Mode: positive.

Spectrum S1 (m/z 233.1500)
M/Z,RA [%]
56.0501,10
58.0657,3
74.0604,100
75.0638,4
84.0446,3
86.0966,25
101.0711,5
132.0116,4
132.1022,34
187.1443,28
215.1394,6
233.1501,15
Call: Ion formula C10H21N2O4+; adduct and structure open. Estimated probability 1.00. Observed at 33 s.
Peak assignments: m/z 56.0501 C3H6N+; m/z 74.0604 C3H8NO+; m/z 86.0966 C5H12N+; m/z 101.0711 C4H9N2O+; m/z 132.1022 C6H14NO2+; m/z 187.1443 C9H19N2O2+; m/z 215.1394 C10H19N2O3+; m/z 233.1501 C10H21N2O4+ precursor

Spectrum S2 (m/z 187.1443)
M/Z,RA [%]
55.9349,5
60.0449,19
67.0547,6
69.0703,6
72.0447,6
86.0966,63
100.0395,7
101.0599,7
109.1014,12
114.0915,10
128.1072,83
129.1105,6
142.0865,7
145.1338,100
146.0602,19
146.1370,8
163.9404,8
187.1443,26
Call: C9H18N2O2, [M+H]+: N-(5-acetamidopentyl)acetamide or an isomer (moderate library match). CC(=O)NCCCCCNC(C)=O. Observed at 44 s.
Peak assignments: m/z 60.0449 C2H6NO+; m/z 69.0703 C5H9+; m/z 72.0447 C3H6NO+; m/z 86.0966 C5H12N+; m/z 114.0915 C6H12NO+; m/z 128.1072 C7H14NO+; m/z 145.1338 C7H17N2O+; m/z 187.1443 C9H19N2O2+ precursor

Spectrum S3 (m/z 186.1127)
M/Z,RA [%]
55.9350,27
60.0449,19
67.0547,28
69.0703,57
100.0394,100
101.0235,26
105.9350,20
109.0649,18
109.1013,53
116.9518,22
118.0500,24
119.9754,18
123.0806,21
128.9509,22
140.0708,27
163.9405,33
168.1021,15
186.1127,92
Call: Ion formula C9H16NO3+; adduct and structure open. Estimated probability 1.00. Observed at 39 s.
Peak assignments: m/z 60.0449 C2H6NO+; m/z 67.0547 C5H7+; m/z 69.0703 C5H9+; m/z 100.0394 C4H6NO2+; m/z 101.0235 C4H5O3+; m/z 109.0649 C7H9O+; m/z 109.1013 C8H13+; m/z 118.0500 C4H8NO3+; m/z 123.0806 C8H11O+; m/z 140.0708 C7H10NO2+; m/z 168.1021 C9H14NO2+; m/z 186.1127 C9H16NO3+ precursor

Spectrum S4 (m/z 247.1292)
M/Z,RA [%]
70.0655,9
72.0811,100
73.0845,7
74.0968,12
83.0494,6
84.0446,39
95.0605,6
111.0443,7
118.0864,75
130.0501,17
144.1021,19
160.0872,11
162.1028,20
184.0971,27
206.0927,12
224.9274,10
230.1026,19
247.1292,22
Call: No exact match. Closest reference: gamma-Glutamylleucine, CC(C)CC(N=C(O)CCC(N)C(=O)O)C(=O)O ([M+H]+ 261.1445), shifted by -14.0157 (-CH2). That gives C10H18N2O5 ([M+H]+). The scaffold is a hypothesis. Observed at 29 s.
Peak assignments: m/z 72.0811 C4H10N+; m/z 84.0446 C4H6NO+; m/z 118.0864 C5H12NO2+; m/z 130.0501 C5H8NO3+; m/z 184.0971 C9H14NO3+; m/z 230.1026 C10H16NO5+; m/z 247.1292 C10H19N2O5+ precursor

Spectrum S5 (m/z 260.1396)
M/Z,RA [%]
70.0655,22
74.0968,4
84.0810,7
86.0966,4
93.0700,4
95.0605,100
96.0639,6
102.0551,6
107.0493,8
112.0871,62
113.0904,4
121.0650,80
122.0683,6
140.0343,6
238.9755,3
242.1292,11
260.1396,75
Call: Ion C14H18N3O2+, likely [M+H]+ of C14H17N3O2; structure open. Estimated probability 0.99. Observed at 45 s.
Chance of each structure for C14H17N3O2 [M+H]+: O=C(CCc1ccccc1O)NCCc1cnc[nH]1, p=0.19; other, p=0.81
Peak assignments: m/z 70.0655 C4H8N+; m/z 84.0810 C5H10N+; m/z 93.0700 C7H9+; m/z 95.0605 C5H7N2+; m/z 102.0551 C4H8NO2+; m/z 107.0493 C7H7O+; m/z 112.0871 C5H10N3+; m/z 121.0650 C8H9O+; m/z 242.1292 C14H16N3O+; m/z 260.1396 C14H18N3O2+ precursor

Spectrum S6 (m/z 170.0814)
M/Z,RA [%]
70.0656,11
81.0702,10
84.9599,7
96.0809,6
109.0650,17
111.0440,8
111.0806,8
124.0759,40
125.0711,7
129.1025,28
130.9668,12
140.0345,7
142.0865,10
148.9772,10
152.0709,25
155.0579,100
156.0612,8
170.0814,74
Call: Ion formula C8H12NO3+; adduct and structure open. Estimated probability 0.99. Observed at 39 s.
Peak assignments: m/z 70.0656 C4H8N+; m/z 81.0702 C6H9+; m/z 96.0809 C6H10N+; m/z 109.0650 C7H9O+; m/z 111.0440 C6H7O2+; m/z 111.0806 C7H11O+; m/z 124.0759 C7H10NO+; m/z 140.0345 C6H6NO3+; m/z 142.0865 C7H12NO2+; m/z 152.0709 C8H10NO2+; m/z 155.0579 C7H9NO3+•; m/z 170.0814 C8H12NO3+ precursor

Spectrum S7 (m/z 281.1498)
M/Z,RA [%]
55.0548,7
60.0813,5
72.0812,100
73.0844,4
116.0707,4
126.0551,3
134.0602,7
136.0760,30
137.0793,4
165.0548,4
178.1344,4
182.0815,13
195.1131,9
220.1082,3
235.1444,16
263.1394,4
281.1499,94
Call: Tentative: Val-Tyr (C14H20N2O4, [M+H]+), CC(C)C(N)C(=O)NC(Cc1ccc(O)cc1)C(=O)O, or a close isomer. Observed at 37 s.
Peak assignments: m/z 55.0548 C4H7+; m/z 72.0812 C4H10N+; m/z 136.0760 C8H10NO+; m/z 165.0548 C9H9O3+; m/z 182.0815 C9H12NO3+; m/z 235.1444 C13H19N2O2+; m/z 281.1499 C14H21N2O4+ precursor

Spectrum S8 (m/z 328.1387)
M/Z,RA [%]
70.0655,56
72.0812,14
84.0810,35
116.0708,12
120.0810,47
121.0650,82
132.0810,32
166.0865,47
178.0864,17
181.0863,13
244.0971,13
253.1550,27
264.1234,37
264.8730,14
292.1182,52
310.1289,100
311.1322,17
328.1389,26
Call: Ion C15H22NO7+, likely [M+H]+ of C15H21NO7; structure open. Estimated probability 0.73. Observed at 31 s.
Peak assignments: m/z 70.0655 C4H8N+; m/z 72.0812 C4H10N+; m/z 84.0810 C5H10N+; m/z 116.0708 C5H10NO2+; m/z 120.0810 C8H10N+; m/z 121.0650 C8H9O+; m/z 132.0810 C9H10N+; m/z 166.0865 C9H12NO2+; m/z 178.0864 C10H12NO2+; m/z 181.0863 C10H13O3+; m/z 244.0971 C14H14NO3+; m/z 264.1234 C14H18NO4+; m/z 292.1182 C15H18NO5+; m/z 310.1289 C15H20NO6+; m/z 328.1389 C15H22NO7+ precursor

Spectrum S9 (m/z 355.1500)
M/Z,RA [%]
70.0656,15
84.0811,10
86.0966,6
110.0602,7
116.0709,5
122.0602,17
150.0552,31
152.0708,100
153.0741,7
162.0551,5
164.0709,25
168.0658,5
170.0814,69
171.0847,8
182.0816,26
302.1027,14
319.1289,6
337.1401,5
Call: Ion C16H23N2O7+, likely [M+H]+ of C16H22N2O7; structure open. Estimated probability 0.80. Observed at 47 s.
Peak assignments: m/z 70.0656 C4H8N+; m/z 84.0811 C5H10N+; m/z 86.0966 C5H12N+; m/z 110.0602 C6H8NO+; m/z 116.0709 C5H10NO2+; m/z 122.0602 C7H8NO+; m/z 150.0552 C8H8NO2+; m/z 152.0708 C8H10NO2+; m/z 162.0551 C9H8NO2+; m/z 164.0709 C9H10NO2+; m/z 168.0658 C8H10NO3+; m/z 170.0814 C8H12NO3+; m/z 182.0816 C9H12NO3+; m/z 302.1027 C16H16NO5+; m/z 319.1289 C16H19N2O5+; m/z 337.1401 C16H21N2O6+

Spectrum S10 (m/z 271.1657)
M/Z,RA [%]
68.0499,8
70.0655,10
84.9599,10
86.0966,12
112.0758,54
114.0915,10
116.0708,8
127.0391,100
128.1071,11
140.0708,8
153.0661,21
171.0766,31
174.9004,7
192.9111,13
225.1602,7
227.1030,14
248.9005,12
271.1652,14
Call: Ion C13H23N2O4+, likely [M+H]+ of C13H22N2O4; structure open. Estimated probability 0.93. Observed at 43 s.
Peak assignments: m/z 68.0499 C4H6N+; m/z 70.0655 C4H8N+; m/z 86.0966 C5H12N+; m/z 112.0758 C6H10NO+; m/z 114.0915 C6H12NO+; m/z 116.0708 C5H10NO2+; m/z 127.0391 C6H7O3+; m/z 128.1071 C7H14NO+; m/z 140.0708 C7H10NO2+; m/z 153.0661 C7H9N2O2+; m/z 171.0766 C7H11N2O3+; m/z 225.1602 C12H21N2O2+; m/z 227.1030 C10H15N2O4+; m/z 271.1652 C13H23N2O4+ precursor

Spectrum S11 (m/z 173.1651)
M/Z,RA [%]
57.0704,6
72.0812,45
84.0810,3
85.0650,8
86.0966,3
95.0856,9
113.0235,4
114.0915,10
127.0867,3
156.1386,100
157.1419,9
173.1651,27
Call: Ion C9H21N2O+, likely [M+H]+ of C9H20N2O; structure open. Estimated probability 0.97. Observed at 39 s.
Peak assignments: m/z 57.0704 C4H9+; m/z 72.0812 C4H10N+; m/z 85.0650 C5H9O+; m/z 95.0856 C7H11+; m/z 114.0915 C6H12NO+; m/z 156.1386 C9H18NO+; m/z 173.1651 C9H21N2O+ precursor

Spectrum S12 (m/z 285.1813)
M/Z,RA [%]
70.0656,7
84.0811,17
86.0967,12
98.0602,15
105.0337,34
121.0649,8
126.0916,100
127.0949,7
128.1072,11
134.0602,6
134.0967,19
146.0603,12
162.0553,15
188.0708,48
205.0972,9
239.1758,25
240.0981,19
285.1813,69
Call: Ion formula C14H25N2O4+; adduct and structure open. Estimated probability 0.92. Observed at 51 s.
Peak assignments: m/z 70.0656 C4H8N+; m/z 84.0811 C5H10N+; m/z 86.0967 C5H12N+; m/z 98.0602 C5H8NO+; m/z 105.0337 C7H5O+; m/z 121.0649 C8H9O+; m/z 126.0916 C7H12NO+; m/z 128.1072 C7H14NO+; m/z 134.0602 C8H8NO+; m/z 134.0967 C9H12N+; m/z 146.0603 C9H8NO+; m/z 205.0972 C11H13N2O2+; m/z 239.1758 C13H23N2O2+; m/z 285.1813 C14H25N2O4+ precursor

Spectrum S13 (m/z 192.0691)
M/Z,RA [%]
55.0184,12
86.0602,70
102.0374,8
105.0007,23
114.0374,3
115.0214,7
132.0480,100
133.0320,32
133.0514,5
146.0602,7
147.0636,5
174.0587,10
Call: Ion formula C7H14NO3S+; adduct and structure open. Estimated probability 0.99. Observed at 48 s.
Peak assignments: m/z 55.0184 C3H3O+; m/z 86.0602 C4H8NO+; m/z 102.0374 C4H8NS+; m/z 105.0007 C3H5O2S+; m/z 115.0214 C5H7OS+; m/z 132.0480 C5H10NOS+; m/z 133.0320 C5H9O2S+; m/z 174.0587 C7H12NO2S+

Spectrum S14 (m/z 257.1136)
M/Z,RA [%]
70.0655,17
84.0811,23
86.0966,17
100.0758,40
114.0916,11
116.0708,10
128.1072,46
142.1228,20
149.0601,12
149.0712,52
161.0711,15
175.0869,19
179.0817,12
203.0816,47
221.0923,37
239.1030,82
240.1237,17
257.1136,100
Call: Ion C11H17N2O5+, likely [M+H]+ of C11H16N2O5; structure open. Estimated probability 0.82. Observed at 31 s.
Peak assignments: m/z 70.0655 C4H8N+; m/z 84.0811 C5H10N+; m/z 86.0966 C5H12N+; m/z 100.0758 C5H10NO+; m/z 114.0916 C6H12NO+; m/z 116.0708 C5H10NO2+; m/z 128.1072 C7H14NO+; m/z 142.1228 C8H16NO+; m/z 149.0601 C9H9O2+; m/z 149.0712 C8H9N2O+; m/z 161.0711 C9H9N2O+; m/z 175.0869 C10H11N2O+; m/z 179.0817 C9H11N2O2+; m/z 203.0816 C11H11N2O2+; m/z 221.0923 C11H13N2O3+; m/z 239.1030 C11H15N2O4+; m/z 257.1136 C11H17N2O5+ precursor

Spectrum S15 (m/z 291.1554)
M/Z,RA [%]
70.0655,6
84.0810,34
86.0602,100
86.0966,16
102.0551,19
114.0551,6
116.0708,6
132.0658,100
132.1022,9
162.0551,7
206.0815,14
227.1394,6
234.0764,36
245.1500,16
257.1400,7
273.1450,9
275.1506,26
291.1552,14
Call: Ion C12H23N2O6+, likely [M+H]+ of C12H22N2O6; structure open. Estimated probability 1.00. Observed at 47 s.
Peak assignments: m/z 70.0655 C4H8N+; m/z 84.0810 C5H10N+; m/z 86.0602 C4H8NO+; m/z 86.0966 C5H12N+; m/z 102.0551 C4H8NO2+; m/z 114.0551 C5H8NO2+; m/z 116.0708 C5H10NO2+; m/z 132.0658 C5H10NO3+; m/z 132.1022 C6H14NO2+; m/z 162.0551 C9H8NO2+; m/z 206.0815 C11H12NO3+; m/z 227.1394 C11H19N2O3+; m/z 245.1500 C11H21N2O4+; m/z 273.1450 C12H21N2O5+; m/z 291.1552 C12H23N2O6+ precursor

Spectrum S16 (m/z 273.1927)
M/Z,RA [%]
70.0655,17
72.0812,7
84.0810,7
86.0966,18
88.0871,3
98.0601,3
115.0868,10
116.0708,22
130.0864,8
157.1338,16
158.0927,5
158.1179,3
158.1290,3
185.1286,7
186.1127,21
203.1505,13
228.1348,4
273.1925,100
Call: Ion C12H25N4O3+, likely [M+H]+ of C12H24N4O3; structure open. Estimated probability 0.73. Observed at 36 s.
Chance of each structure for C12H24N4O3 [M+H]+: CCCC(=O)NC(CCCNC(=N)N(C)C)C(=O)O (in silico), p=0.06; CCCC(=O)NC(CCCNC(=NC)NC)C(=O)O, p=0.05; other, p=0.89
Peak assignments: m/z 70.0655 C4H8N+; m/z 72.0812 C4H10N+; m/z 84.0810 C5H10N+; m/z 86.0966 C5H12N+; m/z 88.0871 C3H10N3+; m/z 98.0601 C5H8NO+; m/z 115.0868 C5H11N2O+; m/z 116.0708 C5H10NO2+; m/z 130.0864 C6H12NO2+; m/z 157.1338 C8H17N2O+; m/z 158.0927 C6H12N3O2+; m/z 158.1179 C8H16NO2+; m/z 158.1290 C7H16N3O+; m/z 185.1286 C9H17N2O2+; m/z 186.1127 C9H16NO3+; m/z 203.1505 C8H19N4O2+; m/z 228.1348 C10H18N3O3+; m/z 273.1925 C12H25N4O3+ precursor

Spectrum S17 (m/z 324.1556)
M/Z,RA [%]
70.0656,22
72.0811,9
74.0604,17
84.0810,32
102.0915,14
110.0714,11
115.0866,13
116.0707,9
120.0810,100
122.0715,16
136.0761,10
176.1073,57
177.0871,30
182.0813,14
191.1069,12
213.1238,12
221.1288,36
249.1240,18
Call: Ion C15H22N3O5+, likely [M+H]+ of C15H21N3O5; structure open. Estimated probability 0.94. Observed at 34 s.
Chance of each structure for C15H21N3O5 [M+H]+: Phe-Thr-Gly, CC(O)C(NC(=O)C(N)Cc1ccccc1)C(=O)NCC(=O)O, p=0.53; other, p=0.47
Peak assignments: m/z 70.0656 C4H8N+; m/z 72.0811 C4H10N+; m/z 74.0604 C3H8NO+; m/z 84.0810 C5H10N+; m/z 102.0915 C5H12NO+; m/z 110.0714 C5H8N3+; m/z 115.0866 C5H11N2O+; m/z 116.0707 C5H10NO2+; m/z 120.0810 C8H10N+; m/z 122.0715 C6H8N3+; m/z 136.0761 C8H10NO+; m/z 176.1073 C11H14NO+; m/z 177.0871 C6H13N2O4+; m/z 182.0813 C9H12NO3+; m/z 191.1069 C12H15O2+; m/z 213.1238 C10H17N2O3+; m/z 221.1288 C12H17N2O2+; m/z 249.1240 C13H17N2O3+

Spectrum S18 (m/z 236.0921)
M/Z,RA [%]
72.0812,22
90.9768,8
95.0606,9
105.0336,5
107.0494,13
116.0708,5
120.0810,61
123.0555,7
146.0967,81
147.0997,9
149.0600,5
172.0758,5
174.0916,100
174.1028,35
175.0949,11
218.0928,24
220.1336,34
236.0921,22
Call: Ion C12H14NO4+, likely [M+H]+ of C12H13NO4; structure open. Estimated probability 0.96. Observed at 37 s.
Chance of each structure for C12H13NO4 [M+H]+: 2-(2-oxopropanoylamino)-3-phenylpropanoic acid, CC(=O)C(=O)NC(Cc1ccccc1)C(=O)O, p=0.14; 2-(ethenoxycarbonylamino)-3-phenylpropanoic acid, C=COC(=O)NC(Cc1ccccc1)C(=O)O, p=0.05; other, p=0.81
Peak assignments: m/z 72.0812 C4H10N+; m/z 105.0336 C7H5O+; m/z 107.0494 C7H7O+; m/z 116.0708 C5H10NO2+; m/z 120.0810 C8H10N+; m/z 146.0967 C10H12N+; m/z 149.0600 C9H9O2+; m/z 172.0758 C11H10NO+; m/z 174.0916 C11H12NO+; m/z 236.0921 C12H14NO4+ precursor

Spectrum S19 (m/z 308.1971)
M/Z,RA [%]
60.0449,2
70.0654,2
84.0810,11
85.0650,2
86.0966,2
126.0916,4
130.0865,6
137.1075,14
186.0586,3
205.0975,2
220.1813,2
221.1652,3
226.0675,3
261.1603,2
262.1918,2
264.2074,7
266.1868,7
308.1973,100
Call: Ion C16H26N3O3+, likely [M+H]+ of C16H25N3O3; structure open. Class: Carboxylic acids and derivatives. Estimated probability 0.71. Observed at 44 s.
Peak assignments: m/z 60.0449 C2H6NO+; m/z 70.0654 C4H8N+; m/z 84.0810 C5H10N+; m/z 85.0650 C5H9O+; m/z 86.0966 C5H12N+; m/z 126.0916 C7H12NO+; m/z 130.0865 C6H12NO2+; m/z 137.1075 C8H13N2+; m/z 205.0975 C11H13N2O2+; m/z 220.1813 C13H22N3+; m/z 221.1652 C13H21N2O+; m/z 261.1603 C15H21N2O2+; m/z 262.1918 C15H24N3O+; m/z 264.2074 C15H26N3O+; m/z 266.1868 C14H24N3O2+; m/z 308.1973 C16H26N3O3+ precursor

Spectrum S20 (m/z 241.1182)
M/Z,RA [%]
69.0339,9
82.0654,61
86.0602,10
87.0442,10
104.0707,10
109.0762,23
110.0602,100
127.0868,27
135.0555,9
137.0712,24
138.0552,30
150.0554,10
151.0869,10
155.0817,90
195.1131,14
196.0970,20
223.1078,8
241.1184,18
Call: Ion formula C11H17N2O4+; adduct and structure open. Estimated probability 0.99. Observed at 33 s.
Chance of each structure for C11H16N2O4 [M+H]+: CC(O)CC(=O)NC1=CC(=O)C2(O)CCCN12 (in silico), p=0.07; CC(O)C1C(=O)N2C(C(=O)O)=C(CCN)CC12, p=0.03; other, p=0.90
Peak assignments: m/z 69.0339 C4H5O+; m/z 82.0654 C5H8N+; m/z 86.0602 C4H8NO+; m/z 87.0442 C4H7O2+; m/z 104.0707 C4H10NO2+; m/z 109.0762 C6H9N2+; m/z 110.0602 C6H8NO+; m/z 127.0868 C6H11N2O+; m/z 135.0555 C7H7N2O+; m/z 137.0712 C7H9N2O+; m/z 138.0552 C7H8NO2+; m/z 150.0554 C8H8NO2+; m/z 151.0869 C8H11N2O+; m/z 155.0817 C7H11N2O2+; m/z 195.1131 C10H15N2O2+; m/z 196.0970 C10H14NO3+; m/z 223.1078 C11H15N2O3+; m/z 241.1184 C11H17N2O4+ precursor

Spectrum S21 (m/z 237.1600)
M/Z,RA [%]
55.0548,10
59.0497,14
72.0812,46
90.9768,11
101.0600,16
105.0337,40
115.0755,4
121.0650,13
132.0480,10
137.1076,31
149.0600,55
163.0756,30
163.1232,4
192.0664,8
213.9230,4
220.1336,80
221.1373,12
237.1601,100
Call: Ion C13H21N2O2+, likely [M+H]+ of C13H20N2O2; structure open. Estimated probability 0.83. Observed at 52 s.
Chance of each structure for C13H20N2O2 [M+H]+: N-(4-aminobutyl)-3-(4-hydroxyphenyl)propanimidic acid, NCCCCNC(=O)CCc1ccc(O)cc1, p=0.20; N-(4-aminobutyl)-3-(2-hydroxyphenyl)propanamide, NCCCCNC(=O)CCc1ccccc1O, p=0.07; other, p=0.73
Peak assignments: m/z 55.0548 C4H7+; m/z 59.0497 C3H7O+; m/z 72.0812 C4H10N+; m/z 101.0600 C5H9O2+; m/z 105.0337 C7H5O+; m/z 115.0755 C6H11O2+; m/z 121.0650 C8H9O+; m/z 137.1076 C8H13N2+; m/z 149.0600 C9H9O2+; m/z 163.0756 C10H11O2+; m/z 163.1232 C10H15N2+; m/z 220.1336 C13H18NO2+; m/z 237.1601 C13H21N2O2+ precursor

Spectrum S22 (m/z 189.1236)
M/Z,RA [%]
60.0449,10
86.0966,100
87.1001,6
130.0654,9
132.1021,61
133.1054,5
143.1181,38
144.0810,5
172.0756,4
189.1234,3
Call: Ion C8H17N2O3+, likely [M+H]+ of C8H16N2O3; structure open. Estimated probability 0.93. Observed at 38 s.
Chance of each structure for C8H16N2O3 [M+H]+: Gly-Ile, CCC(C)C(NC(=O)CN)C(=O)O, p=0.15; Gly-Leu, CC(C)CC(NC(=O)CN)C(=O)O, p=0.12; other, p=0.73
Peak assignments: m/z 60.0449 C2H6NO+; m/z 86.0966 C5H12N+; m/z 132.1021 C6H14NO2+; m/z 143.1181 C7H15N2O+; m/z 189.1234 C8H17N2O3+ precursor

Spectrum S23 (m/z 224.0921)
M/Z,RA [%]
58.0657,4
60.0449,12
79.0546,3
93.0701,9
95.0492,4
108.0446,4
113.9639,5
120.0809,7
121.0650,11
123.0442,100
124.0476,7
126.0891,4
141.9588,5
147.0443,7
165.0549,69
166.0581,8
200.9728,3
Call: Ion C11H14NO4+, likely [M+H]+ of C11H13NO4; structure open. Estimated probability 0.99. Observed at 41 s.
Chance of each structure for C11H13NO4 [M+H]+: 3-acetamido-3-(4-hydroxyphenyl)propanoic acid, CC(=O)NC(CC(=O)O)c1ccc(O)cc1 (in silico), p=0.12; other, p=0.88
Peak assignments: m/z 58.0657 C3H8N+; m/z 60.0449 C2H6NO+; m/z 93.0701 C7H9+; m/z 108.0446 C6H6NO+; m/z 120.0809 C8H10N+; m/z 121.0650 C8H9O+; m/z 123.0442 C7H7O2+; m/z 147.0443 C9H7O2+; m/z 165.0549 C9H9O3+

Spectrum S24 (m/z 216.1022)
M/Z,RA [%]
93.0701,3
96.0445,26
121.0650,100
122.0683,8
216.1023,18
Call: Ion formula C13H14NO2+; adduct and structure open. Estimated probability 0.91. Observed at 47 s.
Peak assignments: m/z 96.0445 C5H6NO+; m/z 121.0650 C8H9O+; m/z 216.1023 C13H14NO2+ precursor

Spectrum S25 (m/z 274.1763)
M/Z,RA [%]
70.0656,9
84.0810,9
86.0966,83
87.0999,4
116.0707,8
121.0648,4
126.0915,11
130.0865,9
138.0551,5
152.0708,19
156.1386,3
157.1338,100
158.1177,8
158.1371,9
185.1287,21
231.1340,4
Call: Ion C12H24N3O4+, likely [M+H]+ of C12H23N3O4; structure open. Estimated probability 0.95. Observed at 32 s.
Chance of each structure for C12H23N3O4 [M+H]+: Ala-Leu-Ala, CC(C)CC(NC(=O)C(C)N)C(=O)NC(C)C(=O)O, p=0.17; Ala-Ile-Ala, CCC(C)C(NC(=O)C(C)N)C(=O)NC(C)C(=O)O, p=0.10; Ala-Ala-Ile, CCC(C)C(NC(=O)C(C)NC(=O)C(C)N)C(=O)O, p=0.07; Leu-Ala-Ala, CC(C)CC(N)C(=O)NC(C)C(=O)NC(C)C(=O)O, p=0.04; other, p=0.62
Peak assignments: m/z 70.0656 C4H8N+; m/z 84.0810 C5H10N+; m/z 86.0966 C5H12N+; m/z 116.0707 C5H10NO2+; m/z 126.0915 C7H12NO+; m/z 130.0865 C6H12NO2+; m/z 138.0551 C7H8NO2+; m/z 157.1338 C8H17N2O+; m/z 158.1177 C8H16NO2+; m/z 185.1287 C9H17N2O2+

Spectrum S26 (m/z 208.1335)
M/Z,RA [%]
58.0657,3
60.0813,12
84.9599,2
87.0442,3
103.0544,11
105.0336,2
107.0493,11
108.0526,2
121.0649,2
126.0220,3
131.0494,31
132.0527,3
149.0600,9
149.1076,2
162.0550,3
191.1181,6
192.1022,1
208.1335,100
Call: Ion formula C12H18NO2+; adduct and structure open. Estimated probability 1.00. Observed at 41 s.
Peak assignments: m/z 58.0657 C3H8N+; m/z 60.0813 C3H10N+; m/z 87.0442 C4H7O2+; m/z 103.0544 C8H7+; m/z 105.0336 C7H5O+; m/z 107.0493 C7H7O+; m/z 121.0649 C8H9O+; m/z 131.0494 C9H7O+; m/z 149.0600 C9H9O2+; m/z 192.1022 C11H14NO2+; m/z 208.1335 C12H18NO2+ precursor

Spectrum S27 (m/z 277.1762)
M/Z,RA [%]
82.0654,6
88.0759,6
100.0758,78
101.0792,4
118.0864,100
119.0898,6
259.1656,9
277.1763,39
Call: Ion C12H25N2O5+, likely [M+H]+ of C12H24N2O5; structure open. Estimated probability 1.00. Observed at 48 s.
Peak assignments: m/z 82.0654 C5H8N+; m/z 88.0759 C4H10NO+; m/z 100.0758 C5H10NO+; m/z 118.0864 C5H12NO2+; m/z 259.1656 C12H23N2O4+; m/z 277.1763 C12H25N2O5+ precursor

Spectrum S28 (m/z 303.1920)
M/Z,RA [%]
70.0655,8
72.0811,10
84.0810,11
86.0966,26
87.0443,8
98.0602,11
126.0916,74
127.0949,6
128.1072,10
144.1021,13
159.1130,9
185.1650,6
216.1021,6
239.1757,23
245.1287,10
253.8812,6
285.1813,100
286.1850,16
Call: Ion C14H27N2O5+, likely [M+H]+ of C14H26N2O5; structure open. Class: Carboxylic acids and derivatives. Estimated probability 0.97. Observed at 51 s.
Peak assignments: m/z 70.0655 C4H8N+; m/z 72.0811 C4H10N+; m/z 84.0810 C5H10N+; m/z 86.0966 C5H12N+; m/z 87.0443 C4H7O2+; m/z 98.0602 C5H8NO+; m/z 126.0916 C7H12NO+; m/z 128.1072 C7H14NO+; m/z 144.1021 C7H14NO2+; m/z 159.1130 C7H15N2O2+; m/z 185.1650 C10H21N2O+; m/z 239.1757 C13H23N2O2+; m/z 285.1813 C14H25N2O4+

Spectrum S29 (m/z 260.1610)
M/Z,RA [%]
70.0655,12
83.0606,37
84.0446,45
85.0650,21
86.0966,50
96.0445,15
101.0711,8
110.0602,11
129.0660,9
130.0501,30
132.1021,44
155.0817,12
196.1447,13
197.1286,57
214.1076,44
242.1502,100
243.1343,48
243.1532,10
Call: Ion C11H22N3O4+, likely [M+H]+ of C11H21N3O4; structure open. Estimated probability 0.94. Observed at 35 s.
Chance of each structure for C11H21N3O4 [M+H]+: Gln-Ile, CCC(C)C(NC(=O)C(N)CCC(N)=O)C(=O)O, p=0.10; Gln-Leu, CC(C)CC(NC(=O)C(N)CCC(N)=O)C(=O)O, p=0.06; other, p=0.84
Peak assignments: m/z 70.0655 C4H8N+; m/z 83.0606 C4H7N2+; m/z 84.0446 C4H6NO+; m/z 85.0650 C5H9O+; m/z 86.0966 C5H12N+; m/z 96.0445 C5H6NO+; m/z 101.0711 C4H9N2O+; m/z 110.0602 C6H8NO+; m/z 129.0660 C5H9N2O2+; m/z 130.0501 C5H8NO3+; m/z 132.1021 C6H14NO2+; m/z 155.0817 C7H11N2O2+; m/z 196.1447 C10H18N3O+; m/z 197.1286 C10H17N2O2+; m/z 214.1076 C10H16NO4+; m/z 242.1502 C11H20N3O3+; m/z 243.1343 C11H19N2O4+

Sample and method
Source: Mus musculus
Instrument: Q Exactive
Method: C18 positive mode DDA Q Exactive
Material: feces
Data set: Maternal Infant Mouse Antibiotics
Tags: antibiotics, milk
MassIVE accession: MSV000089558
